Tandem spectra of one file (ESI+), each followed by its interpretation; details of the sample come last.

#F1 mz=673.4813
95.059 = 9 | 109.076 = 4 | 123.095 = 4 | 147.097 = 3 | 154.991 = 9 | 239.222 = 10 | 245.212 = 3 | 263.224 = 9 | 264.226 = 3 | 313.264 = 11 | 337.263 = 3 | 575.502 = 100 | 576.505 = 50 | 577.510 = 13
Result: Likely formula C37H69O8P ([M+H]+, ion C37H70O8P+). Likely class: Glycerophospholipids. Confidence 0.97. Eluted at 396 s.
Peak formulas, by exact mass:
- 575.502 = C37H67O4+ loss of H3PO4

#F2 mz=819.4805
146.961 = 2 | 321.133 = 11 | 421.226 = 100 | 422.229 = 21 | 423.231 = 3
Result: Ion formula C36H78NaO14P2+; adduct and structure open. Likely class: Organic phosphoric acids and derivatives. Confidence 0.99. Eluted at 314 s.
Possible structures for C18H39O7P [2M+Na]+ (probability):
- Tri(butoxyethyl)phosphate, CCCCOCCOP(=O)(OCCOCCCC)OCCOCCCC: 0.30
- something else: 0.70
Peak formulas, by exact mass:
- 321.133 = C17H21O6+

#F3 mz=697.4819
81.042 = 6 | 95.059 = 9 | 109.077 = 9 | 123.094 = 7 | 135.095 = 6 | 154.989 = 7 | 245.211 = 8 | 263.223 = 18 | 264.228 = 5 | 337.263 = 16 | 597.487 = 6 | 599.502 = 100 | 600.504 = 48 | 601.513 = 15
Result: Likely formula C39H69O8P ([M+H]+, ion C39H70O8P+). Likely class: Glycerophospholipids. Confidence 0.94. Eluted at 371 s.
Peak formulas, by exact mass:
- 154.989 = C6H4O3P+
- 245.211 = C14H29O3+
- 263.223 = C14H31O4+
- 597.487 = C39H65O4+ loss of H5O4P
- 599.502 = C39H67O4+ loss of H3PO4

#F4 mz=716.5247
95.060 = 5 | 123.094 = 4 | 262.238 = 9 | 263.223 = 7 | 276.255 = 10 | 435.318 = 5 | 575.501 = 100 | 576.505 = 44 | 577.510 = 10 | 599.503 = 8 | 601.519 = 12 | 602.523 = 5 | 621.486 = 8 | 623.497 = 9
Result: Lipid: PE 34:2 (C39H74NO8P, [M+H]+). Only the total of carbons and double bonds is known. Eluted at 414 s.
Peak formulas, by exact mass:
- 262.238 = C14H32NO3+
- 575.501 = C37H67O4+
- 621.486 = C34H70O7P+ loss of C5H5NO

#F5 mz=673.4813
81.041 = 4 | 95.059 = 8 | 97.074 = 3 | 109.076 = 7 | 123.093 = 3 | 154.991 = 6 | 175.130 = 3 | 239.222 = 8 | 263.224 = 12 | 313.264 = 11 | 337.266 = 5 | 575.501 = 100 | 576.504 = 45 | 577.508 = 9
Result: Likely formula C37H69O8P ([M+H]+, ion C37H70O8P+). Likely class: Glycerophospholipids. Confidence 0.96. Eluted at 433 s.
Peak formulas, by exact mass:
- 575.501 = C37H67O4+ loss of H3PO4

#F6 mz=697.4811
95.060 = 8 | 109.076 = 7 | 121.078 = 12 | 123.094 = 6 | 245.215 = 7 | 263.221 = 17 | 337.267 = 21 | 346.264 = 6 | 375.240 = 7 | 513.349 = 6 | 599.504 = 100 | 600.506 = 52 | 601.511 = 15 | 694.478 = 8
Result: Likely formula C39H69O8P ([M+H]+, ion C39H70O8P+). Likely class: Glycerophospholipids. Confidence 0.92. Eluted at 328 s.
Peak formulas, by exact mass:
- 263.221 = C14H31O4+
- 599.504 = C39H67O4+ loss of H3PO4

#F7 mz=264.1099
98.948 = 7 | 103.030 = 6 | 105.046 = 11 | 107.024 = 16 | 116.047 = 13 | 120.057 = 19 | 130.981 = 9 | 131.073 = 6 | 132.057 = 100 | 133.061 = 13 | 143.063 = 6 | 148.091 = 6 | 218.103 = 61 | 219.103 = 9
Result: Formula only (level 4): C11H13N5O3, [M+H]+. Eluted at 130 s.
Peak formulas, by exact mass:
- 107.024 = C5H3N2O+
- 120.057 = C8H8O+•
- 218.103 = C10H12N5O+ loss of CH2O2

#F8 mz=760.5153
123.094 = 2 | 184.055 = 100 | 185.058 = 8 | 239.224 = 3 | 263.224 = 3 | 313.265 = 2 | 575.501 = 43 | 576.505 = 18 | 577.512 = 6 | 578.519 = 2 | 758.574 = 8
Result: phosphatidylserine; PS 34:2; C40H74NO10P; [M+H]+. Eluted at 561 s.
Peak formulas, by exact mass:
- 575.501 = C37H67O4+

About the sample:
Organism: Auricula americana
Acquired on: impact HD
Extract: methanol
Setting: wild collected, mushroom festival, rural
Material: mushroom fruiting body tissue
Project: Mount Pisgah Mushrooms 2019 Samples
